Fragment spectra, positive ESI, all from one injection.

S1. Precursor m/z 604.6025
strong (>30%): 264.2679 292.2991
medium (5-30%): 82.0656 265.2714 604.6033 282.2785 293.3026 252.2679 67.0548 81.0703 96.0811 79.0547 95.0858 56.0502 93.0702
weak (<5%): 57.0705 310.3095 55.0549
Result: The ion is C40H78NO2+. Likely class: Sphingolipids. Observed at 309 s.
Assigned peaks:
604.6033: C40H78NO2+ (precursor)
310.3095: C20H40NO+
292.2991: C20H38N+
282.2785: C18H36NO+
264.2679: C18H34N+
252.2679: C17H34N+
96.0811: C6H10N+
95.0858: C7H11+
93.0702: C7H9+
82.0656: C5H8N+
81.0703: C6H9+
79.0547: C6H7+
67.0548: C5H7+
57.0705: C4H9+
56.0502: C3H6N+
55.0549: C4H7+

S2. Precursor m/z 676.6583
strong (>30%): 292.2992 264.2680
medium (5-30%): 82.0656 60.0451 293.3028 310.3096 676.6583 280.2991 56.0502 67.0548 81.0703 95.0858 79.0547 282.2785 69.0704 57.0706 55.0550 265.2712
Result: Cer 44:2;O2, C44H85NO3, [M+H]+; ceramide by its class-specific fragments. Observed at 312 s.
Assigned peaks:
676.6583: C44H86NO3+ (precursor)
310.3096: C20H40NO+
292.2992: C20H38N+
282.2785: C18H36NO+
280.2991: C19H38N+
264.2680: C18H34N+
95.0858: C7H11+
82.0656: C5H8N+
81.0703: C6H9+
79.0547: C6H7+
69.0704: C5H9+
67.0548: C5H7+
60.0451: C2H6NO+
57.0706: C4H9+
56.0502: C3H6N+
55.0550: C4H7+

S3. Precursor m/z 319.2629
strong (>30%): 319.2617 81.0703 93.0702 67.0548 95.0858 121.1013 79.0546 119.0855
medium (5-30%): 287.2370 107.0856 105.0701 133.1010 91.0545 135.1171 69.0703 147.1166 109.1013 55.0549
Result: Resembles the [M+H-H2O]+ spectrum of FA 18:3;O (m/z 277.2162); the precursor differs by +C3H6. 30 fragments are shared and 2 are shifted. That gives C21H35O2+. Probably C3H6 more (longer chain); the site is not known. Treat the relationship as a lead only. Observed at 436 s.
Assigned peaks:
319.2617: C21H35O2+ (precursor)
147.1166: C11H15+ loss of C10H20O2
135.1171: C10H15+ loss of C11H20O2
133.1010: C10H13+ loss of C11H22O2
121.1013: C9H13+ loss of C12H22O2
119.0855: C9H11+
109.1013: C8H13+
107.0856: C8H11+
105.0701: C8H9+
95.0858: C7H11+
93.0702: C7H9+
91.0545: C7H7+
81.0703: C6H9+
79.0546: C6H7+
69.0703: C5H9+
67.0548: C5H7+
55.0549: C4H7+

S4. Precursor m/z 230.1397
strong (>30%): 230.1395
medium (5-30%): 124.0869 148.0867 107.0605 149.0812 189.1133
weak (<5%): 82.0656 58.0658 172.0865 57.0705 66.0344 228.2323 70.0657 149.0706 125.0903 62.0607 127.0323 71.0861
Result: The ion is C12H16N5+. Likely class: Diazines. Observed at 335 s.
Assigned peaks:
230.1395: C12H16N5+ (precursor)
189.1133: C10H13N4+ loss of C2H3N
172.0865: C10H10N3+ loss of C2H6N2
148.0867: C8H10N3+ loss of C4H6N2
124.0869: C6H10N3+ loss of C6H6N2
107.0605: C6H7N2+ loss of C6H9N3
82.0656: C5H8N+ loss of C7H8N4
71.0861: C5H11+ loss of C7H5N5
70.0657: C4H8N+ loss of C8H8N4
66.0344: C4H4N+ loss of C8H12N4
58.0658: C3H8N+ loss of C9H8N4
57.0705: C4H9+ loss of C8H7N5

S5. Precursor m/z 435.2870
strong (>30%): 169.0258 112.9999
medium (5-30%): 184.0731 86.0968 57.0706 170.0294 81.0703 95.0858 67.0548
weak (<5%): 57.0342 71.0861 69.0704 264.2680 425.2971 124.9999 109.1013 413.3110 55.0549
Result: C22H44O6P+; most likely C22H43O6P as [M+H]+. No structure assigned. Observed at 352 s.
Assigned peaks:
169.0258: C4H10O5P+
112.9999: CH6O4P+
95.0858: C7H11+
81.0703: C6H9+
67.0548: C5H7+
57.0706: C4H9+
57.0342: C3H5O+
Possible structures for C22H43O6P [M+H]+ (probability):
0.15 CCCCCCCCC=CCCCCCCC=COCC(O)COP(=O)(O)OC (in silico)
0.85 not listed

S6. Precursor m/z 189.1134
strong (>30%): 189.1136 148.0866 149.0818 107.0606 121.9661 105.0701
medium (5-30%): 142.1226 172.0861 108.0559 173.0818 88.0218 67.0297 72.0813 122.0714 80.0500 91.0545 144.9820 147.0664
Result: Best ion formula, uncertain: C10H13N4+. Observed at 329 s.
Assigned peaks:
189.1136: C10H13N4+ (precursor)
173.0818: C9H9N4+ loss of CH4
149.0818: C7H9N4+ loss of C3H4
148.0866: C8H10N3+ loss of C2H3N
147.0664: C7H7N4+ loss of C3H6
122.0714: C6H8N3+ loss of C4H5N
108.0559: C5H6N3+ loss of C5H7N
107.0606: C6H7N2+ loss of C4H6N2
105.0701: C8H9+ loss of C2H4N4
91.0545: C7H7+ loss of C3H6N4
80.0500: C5H6N+ loss of C5H7N3
72.0813: C4H10N+ loss of C6H3N3
67.0297: C3H3N2+ loss of C7H10N2

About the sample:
Sample origin: Mus musculus
MS platform: Q Exactive Plus
Strain: C3H/HeJ
Treatment: infected, carnitine
Method: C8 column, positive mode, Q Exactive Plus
Time: 17 days after infection
Material: oesophagus
Health: acute Chagas disease
Data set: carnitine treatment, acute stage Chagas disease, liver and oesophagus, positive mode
Keywords: Chagas disease, treatment, carnitine, benznidazole, liver, oesophagus
